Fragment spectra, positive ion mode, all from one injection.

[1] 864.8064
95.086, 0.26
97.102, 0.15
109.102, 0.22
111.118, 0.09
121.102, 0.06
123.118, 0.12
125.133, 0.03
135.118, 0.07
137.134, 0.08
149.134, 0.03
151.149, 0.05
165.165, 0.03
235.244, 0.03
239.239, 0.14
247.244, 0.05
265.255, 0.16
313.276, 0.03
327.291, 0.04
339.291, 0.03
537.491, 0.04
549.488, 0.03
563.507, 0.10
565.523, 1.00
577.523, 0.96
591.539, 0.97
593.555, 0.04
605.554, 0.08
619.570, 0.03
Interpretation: triacylglycerol; TG 51:1; C54H102O6; [M+NH4]+. Only the total of carbons and double bonds is known. tR 1704 s.
Peak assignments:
  m/z 95.086 C7H11+
  m/z 97.102 C7H13+
  m/z 109.102 C8H13+
  m/z 111.118 C8H15+
  m/z 121.102 C9H13+
  m/z 123.118 C9H15+
  m/z 135.118 C10H15+
  m/z 137.134 C10H17+
  m/z 151.149 C11H19+
  m/z 239.239 C16H31O+
  m/z 247.244 C18H31+
  m/z 265.255 C18H33O+
  m/z 537.491 C34H65O4+
  m/z 563.507 C36H67O4+
  m/z 565.523 C36H69O4+
  m/z 577.523 C37H69O4+
  m/z 591.539 C38H71O4+
  m/z 593.555 C38H73O4+
  m/z 605.554 C39H73O4+

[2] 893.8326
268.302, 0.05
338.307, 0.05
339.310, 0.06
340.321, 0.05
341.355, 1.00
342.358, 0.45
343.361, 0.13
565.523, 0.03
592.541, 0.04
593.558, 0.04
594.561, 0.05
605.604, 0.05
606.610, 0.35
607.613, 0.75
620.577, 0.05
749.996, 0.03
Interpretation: The ion is C55H109N2O6+. This ion alone may not settle the call. Confidence 0.92. tR 1726 s.
Peak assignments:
  m/z 268.302 C18H38N+
  m/z 338.307 C21H40NO2+
  m/z 341.355 C21H45N2O+
  m/z 605.604 C39H77N2O2+

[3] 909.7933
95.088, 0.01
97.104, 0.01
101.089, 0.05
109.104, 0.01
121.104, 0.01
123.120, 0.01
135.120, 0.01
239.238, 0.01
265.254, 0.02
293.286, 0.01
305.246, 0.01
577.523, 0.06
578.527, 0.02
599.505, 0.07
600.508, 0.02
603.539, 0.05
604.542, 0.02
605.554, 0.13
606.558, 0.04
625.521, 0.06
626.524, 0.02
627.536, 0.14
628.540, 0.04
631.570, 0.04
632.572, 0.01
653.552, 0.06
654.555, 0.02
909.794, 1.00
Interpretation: Ion C57H106NaO6+, likely [M+Na]+ of C57H106O6; structure open. Confidence 0.95. tR 1720 s.
Peak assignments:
  m/z 239.238 C16H31O+
  m/z 265.254 C18H33O+
  m/z 293.286 C20H37O+
  m/z 577.523 C37H69O4+
  m/z 603.539 C39H71O4+
  m/z 605.554 C39H73O4+
  m/z 625.521 C39H70NaO4+
  m/z 631.570 C41H75O4+
  m/z 653.552 C41H74NaO4+
  m/z 909.794 precursor

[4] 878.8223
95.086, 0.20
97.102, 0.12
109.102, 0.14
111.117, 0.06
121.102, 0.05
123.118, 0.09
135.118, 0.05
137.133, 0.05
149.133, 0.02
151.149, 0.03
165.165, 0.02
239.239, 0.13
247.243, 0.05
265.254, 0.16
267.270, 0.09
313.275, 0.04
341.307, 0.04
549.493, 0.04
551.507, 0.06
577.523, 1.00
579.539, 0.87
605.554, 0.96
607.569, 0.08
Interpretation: Level 3: TG 52:1 | C55H104O6 | [M+NH4]+. tR 1730 s.
Peak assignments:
  m/z 95.086 C7H11+
  m/z 97.102 C7H13+
  m/z 109.102 C8H13+
  m/z 111.117 C8H15+
  m/z 121.102 C9H13+
  m/z 123.118 C9H15+
  m/z 135.118 C10H15+
  m/z 137.133 C10H17+
  m/z 239.239 C16H31O+
  m/z 247.243 C18H31+
  m/z 265.254 C18H33O+
  m/z 267.270 C18H35O+
  m/z 313.275 C19H37O3+
  m/z 341.307 C21H41O3+
  m/z 551.507 C35H67O4+
  m/z 577.523 C37H69O4+
  m/z 579.539 C37H71O4+
  m/z 605.554 C39H73O4+
  m/z 607.569 C39H75O4+

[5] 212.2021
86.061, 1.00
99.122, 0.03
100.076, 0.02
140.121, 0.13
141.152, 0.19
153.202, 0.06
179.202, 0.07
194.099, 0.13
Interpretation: The ion is C13H26NO+. Confidence 0.95. tR 1730 s.
Peak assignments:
  m/z 86.061 C4H8NO+

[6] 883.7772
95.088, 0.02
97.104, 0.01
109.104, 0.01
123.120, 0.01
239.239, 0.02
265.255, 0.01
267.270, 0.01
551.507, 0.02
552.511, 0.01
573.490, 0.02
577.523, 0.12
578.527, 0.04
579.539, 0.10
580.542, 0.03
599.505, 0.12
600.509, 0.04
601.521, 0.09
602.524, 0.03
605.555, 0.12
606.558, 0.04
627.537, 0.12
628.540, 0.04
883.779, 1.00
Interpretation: Ion C55H104NaO6+, likely [M+Na]+ of C55H104O6; structure open. Confidence 0.99. tR 1723 s.
Peak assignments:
  m/z 239.239 C16H31O+
  m/z 265.255 C18H33O+
  m/z 267.270 C18H35O+
  m/z 551.507 C35H67O4+
  m/z 577.523 C37H69O4+
  m/z 579.539 C37H71O4+
  m/z 599.505 C37H68NaO4+
  m/z 605.555 C39H73O4+
  m/z 627.537 C39H72NaO4+
  m/z 883.779 precursor

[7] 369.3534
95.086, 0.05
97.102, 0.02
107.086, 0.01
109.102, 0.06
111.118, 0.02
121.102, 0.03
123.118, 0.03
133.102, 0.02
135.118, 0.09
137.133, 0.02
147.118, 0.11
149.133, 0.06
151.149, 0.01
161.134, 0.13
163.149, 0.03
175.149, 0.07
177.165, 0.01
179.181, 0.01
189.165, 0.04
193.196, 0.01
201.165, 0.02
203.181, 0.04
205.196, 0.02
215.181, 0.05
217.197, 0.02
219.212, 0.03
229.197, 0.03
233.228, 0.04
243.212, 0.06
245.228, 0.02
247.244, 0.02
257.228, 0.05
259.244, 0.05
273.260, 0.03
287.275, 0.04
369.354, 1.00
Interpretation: The ion is C27H45+. Likely class: Steroids and steroid derivatives. Confidence 1.00. tR 1745 s.
Peak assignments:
  m/z 95.086 C7H11+
  m/z 97.102 C7H13+
  m/z 107.086 C8H11+
  m/z 109.102 C8H13+
  m/z 111.118 C8H15+
  m/z 121.102 C9H13+
  m/z 123.118 C9H15+
  m/z 133.102 C10H13+
  m/z 135.118 C10H15+
  m/z 137.133 C10H17+
  m/z 147.118 C11H15+
  m/z 149.133 C11H17+
  m/z 151.149 C11H19+
  m/z 161.134 C12H17+
  m/z 163.149 C12H19+
  m/z 175.149 C13H19+
  m/z 177.165 C13H21+
  m/z 179.181 C13H23+
  m/z 189.165 C14H21+
  m/z 193.196 C14H25+
  m/z 201.165 C15H21+
  m/z 203.181 C15H23+
  m/z 205.196 C15H25+
  m/z 215.181 C16H23+
  m/z 217.197 C16H25+
  m/z 219.212 C16H27+
  m/z 229.197 C17H25+
  m/z 233.228 C17H29+
  m/z 243.212 C18H27+
  m/z 245.228 C18H29+
  m/z 247.244 C18H31+
  m/z 257.228 C19H29+
  m/z 259.244 C19H31+
  m/z 273.260 C20H33+ loss of C7H12
  m/z 287.275 C21H35+ loss of C6H10
  m/z 369.354 precursor

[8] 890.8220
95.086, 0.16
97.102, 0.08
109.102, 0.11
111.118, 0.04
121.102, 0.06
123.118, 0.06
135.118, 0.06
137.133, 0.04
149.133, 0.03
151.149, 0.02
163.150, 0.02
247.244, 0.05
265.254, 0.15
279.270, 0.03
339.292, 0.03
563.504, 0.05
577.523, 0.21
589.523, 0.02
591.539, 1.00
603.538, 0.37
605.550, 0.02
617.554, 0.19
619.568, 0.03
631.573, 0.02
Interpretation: [M+NH4]+ of TG 53:2, C56H104O6 (rule-based lipid annotation). tR 1705 s.
Peak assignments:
  m/z 95.086 C7H11+
  m/z 97.102 C7H13+
  m/z 109.102 C8H13+
  m/z 121.102 C9H13+
  m/z 123.118 C9H15+
  m/z 135.118 C10H15+
  m/z 247.244 C18H31+
  m/z 265.254 C18H33O+
  m/z 577.523 C37H69O4+
  m/z 591.539 C38H71O4+
  m/z 603.538 C39H71O4+
  m/z 617.554 C40H73O4+

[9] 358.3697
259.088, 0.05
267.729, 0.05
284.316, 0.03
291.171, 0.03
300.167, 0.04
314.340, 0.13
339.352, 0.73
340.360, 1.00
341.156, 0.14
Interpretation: The ion is C22H48NO2+. Confidence 0.97. tR 1829 s.
Peak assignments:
  m/z 340.360 C22H46NO+ loss of H2O

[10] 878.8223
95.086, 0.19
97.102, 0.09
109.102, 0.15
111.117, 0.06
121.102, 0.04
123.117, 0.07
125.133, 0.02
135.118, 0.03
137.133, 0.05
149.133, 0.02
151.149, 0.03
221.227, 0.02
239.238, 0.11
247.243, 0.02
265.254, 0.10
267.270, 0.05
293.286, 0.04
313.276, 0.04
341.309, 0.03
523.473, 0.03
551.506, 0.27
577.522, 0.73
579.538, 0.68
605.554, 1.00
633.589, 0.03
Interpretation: Level 3: TG 52:1 | C55H104O6 | [M+NH4]+. Only the total of carbons and double bonds is known. tR 1720 s.
Peak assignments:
  m/z 95.086 C7H11+
  m/z 97.102 C7H13+
  m/z 109.102 C8H13+
  m/z 111.117 C8H15+
  m/z 121.102 C9H13+
  m/z 123.117 C9H15+
  m/z 137.133 C10H17+
  m/z 239.238 C16H31O+
  m/z 265.254 C18H33O+
  m/z 267.270 C18H35O+
  m/z 551.506 C35H67O4+
  m/z 577.522 C37H69O4+
  m/z 579.538 C37H71O4+
  m/z 605.554 C39H73O4+

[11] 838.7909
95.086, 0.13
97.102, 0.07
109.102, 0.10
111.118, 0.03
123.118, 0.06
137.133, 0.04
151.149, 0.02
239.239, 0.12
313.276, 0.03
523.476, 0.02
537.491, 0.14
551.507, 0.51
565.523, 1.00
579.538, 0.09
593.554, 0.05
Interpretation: triacylglycerol; TG 49:0; C52H100O6; [M+NH4]+. Only the total of carbons and double bonds is known. tR 1706 s.
Peak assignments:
  m/z 95.086 C7H11+
  m/z 97.102 C7H13+
  m/z 109.102 C8H13+
  m/z 123.118 C9H15+
  m/z 137.133 C10H17+
  m/z 239.239 C16H31O+
  m/z 537.491 C34H65O4+
  m/z 551.507 C35H67O4+
  m/z 565.523 C36H69O4+
  m/z 579.538 C37H71O4+
  m/z 593.554 C38H73O4+

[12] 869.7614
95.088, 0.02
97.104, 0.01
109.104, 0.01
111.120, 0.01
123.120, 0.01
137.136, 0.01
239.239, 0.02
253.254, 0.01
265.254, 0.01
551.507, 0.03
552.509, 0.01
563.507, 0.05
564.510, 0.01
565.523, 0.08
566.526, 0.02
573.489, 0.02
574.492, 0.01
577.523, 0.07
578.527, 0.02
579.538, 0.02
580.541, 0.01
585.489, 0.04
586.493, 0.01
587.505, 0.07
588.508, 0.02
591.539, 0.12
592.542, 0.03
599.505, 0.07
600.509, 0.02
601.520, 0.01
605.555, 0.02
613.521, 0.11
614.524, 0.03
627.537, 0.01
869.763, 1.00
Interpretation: Ion C54H102NaO6+, likely [M+Na]+ of C54H102O6; structure open. Confidence 0.94. tR 1711 s.
Peak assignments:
  m/z 239.239 C16H31O+
  m/z 253.254 C17H33O+
  m/z 265.254 C18H33O+
  m/z 551.507 C35H67O4+
  m/z 563.507 C36H67O4+
  m/z 565.523 C36H69O4+
  m/z 577.523 C37H69O4+
  m/z 579.538 C37H71O4+
  m/z 585.489 C36H66NaO4+
  m/z 591.539 C38H71O4+
  m/z 599.505 C37H68NaO4+
  m/z 601.520 C37H70NaO4+
  m/z 605.555 C39H73O4+
  m/z 613.521 C38H70NaO4+
  m/z 627.537 C39H72NaO4+
  m/z 869.763 precursor

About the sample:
Organism: Homo sapiens
Mass spectrometer: LTQ Orbitrap Velos
Preparation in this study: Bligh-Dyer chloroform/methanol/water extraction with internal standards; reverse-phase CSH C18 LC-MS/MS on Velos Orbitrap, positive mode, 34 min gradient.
Material: cells
Time: 48 h
Strain: HEK293T
Treatment: viral protein NSP1 plasmid
Study: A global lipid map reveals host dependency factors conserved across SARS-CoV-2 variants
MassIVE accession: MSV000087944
